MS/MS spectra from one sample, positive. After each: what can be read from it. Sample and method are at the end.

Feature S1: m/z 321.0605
321.060 (21.2%) [precursor] 307.045 (7.0%) [C14H11O8+ (loss of CH2)] 298.063 (4.6%) 293.065 (4.2%) [C14H13O7+ (loss of CO)] 290.037 (3.0%) 289.034 (29.8%) [C14H9O7+ (loss of CH4O)] 278.073 (3.1%) 277.070 (49.8%) [C14H13O6+ (loss of CO2)] 275.047 (9.6%) 262.046 (21.6%) [C13H10O6+•] 261.039 (100.0%) [C13H9O6+ (loss of C2H4O2)] 247.023 (3.7%) 245.044 (13.6%) [C13H9O5+ (loss of C2H4O3)] 244.081 (3.0%) 234.048 (4.5%) 233.045 (57.5%) [C12H9O5+ (loss of C3H4O3)] 231.029 (6.7%) [C12H7O5+ (loss of C3H6O3)] 229.013 (11.4%) 221.045 (8.5%) [C11H9O5+] 218.054 (3.4%) 217.050 (48.0%) [C12H9O4+] 203.034 (45.1%) [C11H7O4+] 190.954 (8.6%) 189.055 (7.4%) [C11H9O3+] 172.943 (8.6%) 161.060 (3.2%) 127.039 (2.9%) 75.044 (3.3%)
Annotation?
Tentative composition C15H13O8+. Elutes at 2.1 min.

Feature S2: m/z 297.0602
266.116 (42.8%) 265.035 (39.2%) [C12H9O7+ (loss of CH4O)] 251.185 (13.6%) 251.055 (17.2%) [C12H11O6+ (loss of CH2O2)] 250.939 (5.3%) 247.024 (32.8%) [C12H7O6+ (loss of CH6O2)] 245.187 (3.2%) 237.040 (23.1%) [C11H9O6+ (loss of C2H4O2)] 232.927 (22.0%) 223.024 (7.5%) [C10H7O6+ (loss of C3H6O2)] 219.029 (18.8%) [C11H7O5+ (loss of C2H6O3)] 209.045 (24.2%) [C10H9O5+ (loss of C3H4O3)] 205.014 (78.2%) 204.934 (3.3%) 196.032 (4.2%) 195.029 (100.0%) [C9H7O5+] 191.034 (3.2%) 181.050 (14.7%) [C9H9O4+] 173.095 (3.4%) 167.033 (4.1%) 165.019 (21.1%) [C8H5O4+] 117.091 (19.2%) 109.065 (3.0%) 89.060 (7.1%) 87.044 (4.1%) [C4H7O2+] 74.032 (2.9%) 73.029 (3.2%) 59.050 (39.5%) [C3H7O+]
Best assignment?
Likely formula C13H12O8 ([M+H]+, ion C13H13O8+). Elutes at 2.2 min.

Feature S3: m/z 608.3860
316.137 (9.7%) 315.133 (27.5%) [C14H21NO7+•] 293.150 (2.5%) 244.121 (3.3%) 221.140 (2.9%) 177.112 (14.0%) [C8H17O4+] 175.097 (3.1%) 133.086 (59.1%) [C6H13O3+] 131.071 (3.7%) 89.060 (100.0%) [C4H9O2+] 87.044 (12.4%) [C4H7O2+] 73.065 (2.5%)
Identity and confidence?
The ion is C26H58NO14+. Class: Organooxygen compounds. Elutes at 2.2 min.

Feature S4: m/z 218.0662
202.043 (3.5%) 201.040 (69.0%) [C8H9O6+ (loss of NH3)] 173.081 (3.3%) 170.017 (3.3%) 169.013 (100.0%) [C7H5O5+ (loss of CH7NO)] 157.050 (5.7%) [C7H9O4+ (loss of CH3NO2)] 155.070 (3.9%) 129.055 (2.6%) 125.023 (14.6%) [C6H5O3+ (loss of C2H7NO3)] 111.044 (2.9%)
Which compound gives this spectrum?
Likely formula C8H8O6 ([M+NH4]+, ion C8H12NO6+). Elutes at 2.2 min.

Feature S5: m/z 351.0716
333.061 (5.8%) [C16H13O8+ (loss of H2O)] 320.047 (5.8%) 319.045 (100.0%) [C15H11O8+ (loss of CH4O)] 305.064 (5.9%) [C15H13O7+ (loss of CH2O2)] 301.034 (12.3%) [C15H9O7+ (loss of CH6O2)] 291.050 (20.8%) [C14H11O7+ (loss of C2H4O2)] 288.022 (3.8%) 287.019 (55.5%) 277.034 (4.9%) [C13H9O7+ (loss of C3H6O2)] 273.039 (29.8%) [C14H9O6+ (loss of C2H6O3)] 269.008 (8.1%) 259.023 (22.4%) [C13H7O6+ (loss of C3H8O3)] 249.040 (8.2%) [C12H9O6+] 245.045 (9.4%) [C13H9O5+] 232.037 (30.4%) [C12H8O5+•] 231.029 (29.2%) [C12H7O5+] 221.045 (16.0%) [C11H9O5+] 219.029 (6.3%) [C11H7O5+] 215.034 (7.4%) [C12H7O4+] 207.029 (30.2%) [C10H7O5+] 205.050 (5.8%) [C11H9O4+] 203.034 (6.5%) [C11H7O4+] 194.021 (9.2%) 187.039 (7.5%) [C11H7O3+] 126.031 (6.3%) 120.081 (5.3%) 109.101 (8.2%) 86.097 (3.8%)
What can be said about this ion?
Likely formula C16H14O9 ([M+H]+, ion C16H15O9+). Elutes at 2.2 min.

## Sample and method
Source given for the study: environmental samples
Instrument: Q Exactive
Preparation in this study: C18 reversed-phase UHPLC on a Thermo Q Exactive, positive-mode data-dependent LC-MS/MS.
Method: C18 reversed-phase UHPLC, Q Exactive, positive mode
Dataset: EMP 500 Metabolomics
MassIVE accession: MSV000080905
